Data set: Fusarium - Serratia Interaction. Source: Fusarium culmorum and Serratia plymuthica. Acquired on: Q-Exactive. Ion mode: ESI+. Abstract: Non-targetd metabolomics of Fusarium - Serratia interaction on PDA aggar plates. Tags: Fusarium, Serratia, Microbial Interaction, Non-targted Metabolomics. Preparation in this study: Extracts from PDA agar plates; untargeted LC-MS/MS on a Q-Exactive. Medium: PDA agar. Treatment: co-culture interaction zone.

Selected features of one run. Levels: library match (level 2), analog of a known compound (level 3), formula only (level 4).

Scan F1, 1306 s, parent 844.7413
{79.054, 19%} [C6H7+] {81.070, 81%} [C6H9+] {83.086, 31%} [C6H11+] {85.101, 10%} [C6H13+] {91.054, 6%} [C7H7+] {93.070, 30%} [C7H9+] {95.086, 100%} [C7H11+] {97.101, 19%} [C7H13+] {105.070, 8%} [C8H9+] {107.086, 18%} [C8H11+] {109.102, 46%} [C8H13+] {119.086, 7%} [C9H11+] {121.101, 24%} [C9H13+] {123.117, 27%} [C9H15+] {133.101, 19%} [C10H13+] {135.117, 23%} [C10H15+] {137.132, 7%} [C10H17+] {147.117, 8%} [C11H15+] {149.132, 6%} [C11H17+] {161.132, 7%} [C12H17+] {261.222, 10%} [C18H29O+] {545.456, 17%} [C35H61O4+] {547.474, 55%} [C35H63O4+] {549.486, 54%} [C35H65O4+] {571.473, 75%} [C37H63O4+] {573.489, 15%} [C37H65O4+] {575.505, 55%} [C37H67O4+] {599.501, 27%} [C39H67O4+]
Annotation: [M+NH4]+ of TG 50:4, C53H94O6 (rule-based lipid annotation).

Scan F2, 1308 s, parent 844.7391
{79.055, 19%} [C6H7+] {81.070, 94%} [C6H9+] {83.086, 24%} [C6H11+] {85.101, 10%} [C6H13+] {91.055, 21%} [C7H7+] {93.070, 32%} [C7H9+] {95.086, 100%} [C7H11+] {97.101, 8%} [C7H13+] {107.085, 18%} [C8H11+] {109.101, 46%} [C8H13+] {119.085, 8%} [C9H11+] {121.101, 28%} [C9H13+] {123.117, 39%} [C9H15+] {133.101, 11%} [C10H13+] {135.117, 28%} [C10H15+] {147.117, 7%} [C11H15+] {149.133, 9%} [C11H17+] {161.133, 9%} [C12H17+] {261.222, 17%} [C18H29O+] {263.240, 7%} {313.276, 8%} [C19H37O3+] {545.457, 25%} [C35H61O4+] {547.472, 81%} [C35H63O4+] {549.487, 47%} [C35H65O4+] {571.474, 72%} [C37H63O4+] {573.488, 25%} [C37H65O4+] {575.507, 54%} [C37H67O4+] {599.504, 46%} [C39H67O4+]
Annotation: [M+NH4]+ of TG 50:4, C53H94O6 (rule-based lipid annotation). Only the total of carbons and double bonds is known.

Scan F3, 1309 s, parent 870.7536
{79.054, 30%} [C6H7+] {81.070, 79%} [C6H9+] {83.086, 26%} [C6H11+] {85.101, 11%} [C6H13+] {91.054, 17%} [C7H7+] {93.070, 45%} [C7H9+] {95.086, 81%} [C7H11+] {97.101, 20%} [C7H13+] {105.070, 14%} [C8H9+] {107.086, 32%} [C8H11+] {109.101, 41%} [C8H13+] {119.086, 13%} [C9H11+] {121.101, 41%} [C9H13+] {123.117, 20%} [C9H15+] {133.101, 18%} [C10H13+] {135.117, 29%} [C10H15+] {137.133, 9%} [C10H17+] {147.117, 12%} [C11H15+] {149.132, 16%} [C11H17+] {161.133, 11%} [C12H17+] {163.148, 10%} [C12H19+] {261.221, 18%} [C18H29O+] {571.472, 38%} [C37H63O4+] {573.488, 100%} [C37H65O4+] {575.503, 66%} [C37H67O4+] {597.487, 53%} [C39H65O4+] {599.503, 27%} [C39H67O4+] {601.519, 28%} [C39H69O4+]
Annotation: triacylglycerol; TG 52:5; C55H96O6; [M+NH4]+.

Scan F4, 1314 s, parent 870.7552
{79.054, 26%} [C6H7+] {81.070, 79%} [C6H9+] {83.086, 24%} [C6H11+] {85.101, 10%} [C6H13+] {91.054, 13%} [C7H7+] {93.070, 37%} [C7H9+] {95.086, 80%} [C7H11+] {97.101, 15%} [C7H13+] {105.070, 10%} [C8H9+] {107.086, 27%} [C8H11+] {109.101, 38%} [C8H13+] {119.086, 14%} [C9H11+] {121.101, 32%} [C9H13+] {123.117, 22%} [C9H15+] {133.102, 15%} [C10H13+] {135.117, 27%} [C10H15+] {147.117, 11%} [C11H15+] {149.133, 13%} [C11H17+] {161.133, 11%} [C12H17+] {261.221, 24%} [C18H29O+] {263.237, 9%} [C18H31O+] {317.248, 9%} [C21H33O2+] {571.473, 34%} [C37H63O4+] {573.487, 100%} [C37H65O4+] {575.503, 74%} [C37H67O4+] {597.488, 59%} [C39H65O4+] {599.503, 25%} [C39H67O4+] {601.519, 20%} [C39H69O4+]
Annotation: Level 3: TG 52:5 | C55H96O6 | [M+NH4]+.

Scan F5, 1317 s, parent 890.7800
{79.055, 18%} [C6H7+] {81.070, 83%} [C6H9+] {83.086, 35%} [C6H11+] {85.101, 14%} [C6H13+] {93.070, 30%} [C7H9+] {95.086, 85%} [C7H11+] {97.101, 26%} [C7H13+] {105.070, 12%} [C8H9+] {107.086, 21%} [C8H11+] {109.101, 51%} [C8H13+] {121.101, 34%} [C9H13+] {123.117, 20%} [C9H15+] {133.101, 10%} [C10H13+] {135.117, 25%} [C10H15+] {137.132, 10%} [C10H17+] {149.133, 14%} [C11H17+] {161.133, 10%} [C12H17+] {163.148, 10%} [C12H19+] {261.221, 15%} [C18H29O+] {573.492, 14%} [C37H65O4+] {575.505, 70%} [C37H67O4+] {577.520, 39%} [C37H69O4+] {591.499, 46%} [C37H67O5+] {593.515, 29%} [C37H69O5+] {595.472, 9%} {599.502, 21%} {603.536, 24%} [C39H71O4+] {617.514, 100%} [C39H69O5+]
Annotation: Best ion formula, uncertain: C55H104NO7+.

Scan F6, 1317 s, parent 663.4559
{327.078, 25%} {383.141, 38%} [C22H24O4P+] {439.203, 51%} [C26H32O4P+] {495.266, 100%} [C30H40O4P+] {551.328, 57%} [C34H48O4P+] {607.391, 34%} [C38H56O4P+ (C4H8 lost)] {663.454, 8%} [C42H64O4P+ (precursor)]
Annotation: Tris(2,4-di-tert-butylphenyl)phosphate, C42H63O4P, [M+H]+, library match (level 2). SMILES CC(C)(C)c1ccc(OP(=O)(Oc2ccc(C(C)(C)C)cc2C(C)(C)C)Oc2ccc(C(C)(C)C)cc2C(C)(C)C)c(C(C)(C)C)c1. Compound class: Organic phosphoric acids and derivatives.

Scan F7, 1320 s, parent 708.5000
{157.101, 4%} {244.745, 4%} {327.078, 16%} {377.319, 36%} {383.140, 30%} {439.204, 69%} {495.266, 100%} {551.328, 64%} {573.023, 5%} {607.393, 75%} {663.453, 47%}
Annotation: Not annotated.

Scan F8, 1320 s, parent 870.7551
{79.055, 32%} [C6H7+] {81.070, 97%} [C6H9+] {83.086, 33%} [C6H11+] {85.101, 16%} [C6H13+] {91.054, 15%} [C7H7+] {93.070, 47%} [C7H9+] {95.086, 100%} [C7H11+] {97.101, 20%} [C7H13+] {105.070, 21%} [C8H9+] {107.086, 37%} [C8H11+] {109.101, 50%} [C8H13+] {119.086, 18%} [C9H11+] {121.101, 39%} [C9H13+] {123.117, 24%} [C9H15+] {131.086, 12%} [C10H11+] {133.101, 22%} [C10H13+] {135.117, 30%} [C10H15+] {147.117, 15%} [C11H15+] {149.133, 20%} [C11H17+] {161.133, 14%} [C12H17+] {163.148, 11%} [C12H19+] {261.222, 26%} [C18H29O+] {571.474, 26%} [C35H64NaO4+] {573.488, 85%} {575.503, 83%} {597.488, 70%} [C37H66NaO4+] {599.503, 21%} [C37H68NaO4+] {601.521, 12%}
Annotation: The ion is C53H101NNaO6+. This ion alone may not settle the call.

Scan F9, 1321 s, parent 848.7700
{81.070, 23%} [C6H9+] {83.086, 11%} [C6H11+] {95.086, 26%} [C7H11+] {107.086, 5%} [C8H11+] {109.102, 7%} [C8H13+] {259.268, 5%} {263.238, 6%} [C18H31O+] {306.935, 6%} {311.848, 5%} {405.422, 5%} {412.834, 7%} {528.687, 6%} {549.484, 9%} [C35H65O4+] {551.502, 29%} [C35H67O4+] {575.506, 100%} [C37H67O4+] {583.387, 5%}
Annotation: Lipid: TG 50:2 (C53H98O6, [M+NH4]+).

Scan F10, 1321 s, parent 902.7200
{79.055, 8%} [C6H7+] {81.070, 25%} [C6H9+] {83.086, 9%} [C6H11+] {93.070, 12%} [C7H9+] {95.085, 22%} [C7H11+] {96.089, 2%} {97.101, 7%} [C7H13+] {107.086, 7%} [C8H11+] {109.101, 10%} [C8H13+] {110.105, 2%} {119.086, 3%} [C9H11+] {121.101, 6%} [C9H13+] {123.117, 7%} [C9H15+] {135.117, 7%} [C10H15+] {293.211, 9%} [C18H29O3+] {575.505, 2%} [C37H67O4+] {599.503, 7%} {600.506, 11%} {601.513, 7%} {602.519, 11%} [C38H68NO4+] {603.530, 11%} {604.540, 7%} [C37H75KNO2+] {605.555, 5%} [C39H73O4+] {607.562, 3%} [C41H76K+] {621.487, 3%} [C36H70KO5+] {622.486, 12%} [C35H69KNO5+] {629.475, 4%} [C34H70KO7+] {902.730, 100%} [C53H101KNO7+ (precursor)]
Annotation: The ion is C53H101KNO7+. This ion alone may not settle the call.

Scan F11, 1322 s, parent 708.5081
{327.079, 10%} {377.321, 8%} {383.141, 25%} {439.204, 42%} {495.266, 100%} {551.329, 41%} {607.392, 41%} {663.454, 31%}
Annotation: No annotation.

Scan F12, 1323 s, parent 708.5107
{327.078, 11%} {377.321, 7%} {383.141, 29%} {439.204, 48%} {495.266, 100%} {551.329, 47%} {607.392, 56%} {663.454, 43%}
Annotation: Unassigned.

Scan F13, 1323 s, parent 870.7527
{79.054, 26%} [C6H7+] {81.070, 89%} [C6H9+] {83.086, 30%} [C6H11+] {85.101, 13%} [C6H13+] {91.054, 15%} [C7H7+] {93.070, 43%} [C7H9+] {95.086, 88%} [C7H11+] {97.101, 17%} [C7H13+] {105.070, 19%} [C8H9+] {107.086, 30%} [C8H11+] {109.101, 50%} [C8H13+] {119.086, 15%} [C9H11+] {121.101, 42%} [C9H13+] {123.117, 24%} [C9H15+] {133.101, 17%} [C10H13+] {135.117, 29%} [C10H15+] {145.101, 11%} [C11H13+] {147.117, 12%} [C11H15+] {149.133, 16%} [C11H17+] {161.133, 16%} [C12H17+] {261.222, 36%} [C18H29O+] {317.248, 11%} [C21H33O2+] {571.472, 24%} [C35H64NaO4+] {573.488, 100%} {575.504, 99%} {597.488, 84%} [C37H66NaO4+] {599.502, 19%} [C37H68NaO4+] {601.515, 14%}
Annotation: The ion is C53H101NNaO6+. This ion alone may not settle the call.

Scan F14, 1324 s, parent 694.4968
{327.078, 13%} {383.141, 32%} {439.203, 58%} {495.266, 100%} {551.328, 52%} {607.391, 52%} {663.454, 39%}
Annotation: Unknown.

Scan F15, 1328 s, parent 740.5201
{81.070, 32%} [C6H9+] {91.054, 3%} {93.070, 6%} [C7H9+] {95.086, 24%} [C7H11+] {107.086, 6%} [C8H11+] {109.101, 8%} [C8H13+] {121.101, 8%} [C9H13+] {123.117, 4%} [C9H15+] {133.101, 6%} [C10H13+] {149.133, 4%} [C11H17+] {191.065, 4%} {228.147, 4%} {233.837, 3%} {263.237, 6%} [C18H31O+] {288.736, 3%} {475.742, 4%} {568.728, 4%} {589.055, 3%} {599.504, 100%} [C39H67O4+]
Annotation: PE 36:4, C41H74NO8P, [M+H]+; phosphatidylethanolamine by its class-specific fragments.

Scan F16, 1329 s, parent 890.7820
{79.054, 22%} [C6H7+] {81.070, 79%} [C6H9+] {83.086, 35%} [C6H11+] {85.101, 16%} [C6H13+] {91.054, 13%} [C7H7+] {93.070, 33%} [C7H9+] {95.086, 90%} [C7H11+] {97.101, 23%} [C7H13+] {107.086, 21%} [C8H11+] {109.101, 49%} [C8H13+] {111.117, 12%} [C8H15+] {119.086, 13%} [C9H11+] {121.101, 41%} [C9H13+] {123.117, 27%} [C9H15+] {133.101, 14%} [C10H13+] {135.117, 30%} [C10H15+] {147.117, 14%} [C11H15+] {149.133, 15%} [C11H17+] {261.222, 18%} [C18H29O+] {573.483, 15%} {575.504, 77%} [C37H67O4+] {577.519, 39%} [C37H69O4+] {591.499, 54%} [C37H67O5+] {593.515, 29%} [C37H69O5+] {595.474, 18%} {599.503, 21%} {603.535, 21%} [C39H71O4+] {617.515, 100%} [C39H69O5+]
Annotation: Best ion formula, uncertain: C55H104NO7+.

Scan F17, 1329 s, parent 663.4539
{327.078, 21%} {383.141, 38%} [C22H24O4P+] {439.203, 57%} [C26H32O4P+] {495.266, 100%} [C30H40O4P+] {551.329, 60%} [C34H48O4P+] {607.391, 38%} [C38H56O4P+ (C4H8 lost)] {663.454, 7%} [C42H64O4P+ (precursor)]
Annotation: Tris(2,4-di-tert-butylphenyl)phosphate, C42H63O4P, [M+H]+, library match (level 2). SMILES c1cc(OP(=O)(Oc2ccc(C(C)(C)C)cc2C(C)(C)C)Oc2ccc(C(C)(C)C)cc2C(C)(C)C)c(C(C)(C)C)cc1C(C)(C)C. Belongs to Organic acids and derivatives / Organic phosphoric acids and derivatives.

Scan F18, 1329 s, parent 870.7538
{79.055, 28%} [C6H7+] {81.070, 86%} [C6H9+] {83.086, 27%} [C6H11+] {85.101, 16%} [C6H13+] {91.054, 17%} [C7H7+] {93.070, 45%} [C7H9+] {95.086, 100%} [C7H11+] {97.101, 17%} [C7H13+] {105.070, 16%} [C8H9+] {107.086, 35%} [C8H11+] {109.101, 41%} [C8H13+] {119.086, 15%} [C9H11+] {121.101, 41%} [C9H13+] {123.117, 24%} [C9H15+] {131.086, 11%} [C10H11+] {133.101, 24%} [C10H13+] {135.117, 29%} [C10H15+] {147.117, 16%} [C11H15+] {149.133, 17%} [C11H17+] {161.133, 12%} [C12H17+] {173.132, 9%} [C13H17+] {261.221, 24%} [C18H29O+] {263.237, 10%} [C18H31O+] {571.472, 13%} [C37H63O4+] {573.488, 94%} [C37H65O4+] {575.503, 100%} [C37H67O4+] {597.489, 85%} [C39H65O4+] {599.503, 15%} [C39H67O4+]
Annotation: Level 3: TG 52:5 | C55H96O6 | [M+NH4]+. Only the total of carbons and double bonds is known.

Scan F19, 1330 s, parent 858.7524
{81.070, 46%} [C6H9+] {83.086, 11%} [C6H11+] {91.054, 5%} [C7H7+] {95.085, 51%} [C7H11+] {107.085, 8%} [C8H11+] {109.101, 30%} [C8H13+] {121.101, 8%} [C9H13+] {123.117, 12%} [C9H15+] {135.117, 9%} [C10H15+] {205.152, 7%} {329.386, 7%} {464.840, 7%} {484.858, 7%} {561.488, 100%} [C36H65O4+] {599.502, 40%} [C39H67O4+] {734.750, 7%} [C52H96N+]
Annotation: [M+NH4]+ of TG 51:4, C54H96O6 (rule-based lipid annotation).

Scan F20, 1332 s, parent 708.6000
{81.070, 10%} [C6H9+] {83.086, 3%} {95.086, 4%} {107.086, 5%} [C8H11+] {119.085, 2%} {145.102, 3%} {149.133, 4%} {157.101, 27%} [C12H13+] {159.117, 16%} [C12H15+] {171.118, 3%} {173.096, 10%} [C12H13O+] {197.132, 4%} [C15H17+] {221.775, 2%} {299.811, 2%} {335.280, 3%} {377.321, 100%} [C28H41+] {393.316, 11%} [C28H41O+] {393.399, 2%} {495.270, 3%} {543.219, 3%} {658.798, 3%}
Annotation: Ion C46H78NO4+, likely [M+NH4]+ of C46H74O4; structure open. Class: Steroids and steroid derivatives.
Possible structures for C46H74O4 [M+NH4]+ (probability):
CCCCCC=CCC=CCCCCCCCC(=O)OC1CCC2(C)C3CCC4(C)C(C(C)C=CC(C)C(C)C)CCC4C34C=CC2(C1)OO4, p=24%
Erinarol C, CCC=CCC=CCC=CCCCCCCCC(=O)OC1C=C2C3CCC(C(C)C=CC(C)C(C)C)C3(C)CCC2C2(C)CCC(O)CC12O, p=4%
other, p=72%
